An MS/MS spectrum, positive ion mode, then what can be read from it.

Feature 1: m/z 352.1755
83.050:62[C5H7O+] 161.060:38[C10H9O2+ loss of C8H17NO4] 165.091:30[C10H13O2+ loss of C8H13NO4] 171.117:39[C13H15+ loss of C5H11NO6] 193.086:100[C11H13O3+ loss of C7H13NO3] 243.102:34[C15H15O3+ loss of C3H11NO3] 257.153:34[C17H21O2+ loss of CH5NO4] 275.128:28[C16H19O4+ loss of C2H7NO2] 281.138:28 303.123:37[C17H19O5+ loss of CH7NO] 303.159:50 317.175:32 317.209:27 335.185:40
Annotation: C18H26NO6+; most likely C18H22O6 as [M+NH4]+. No structure assigned. Confidence 0.95. Retention time: 570 s.

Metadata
Source given for the study: environmental samples
Instrument: Q Exactive
Study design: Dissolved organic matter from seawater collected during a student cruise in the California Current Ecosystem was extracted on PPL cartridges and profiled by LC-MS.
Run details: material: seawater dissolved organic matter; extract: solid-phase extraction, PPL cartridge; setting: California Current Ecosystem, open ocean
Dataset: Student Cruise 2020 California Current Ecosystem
Keywords: DOM, Ocean, CCE
Repository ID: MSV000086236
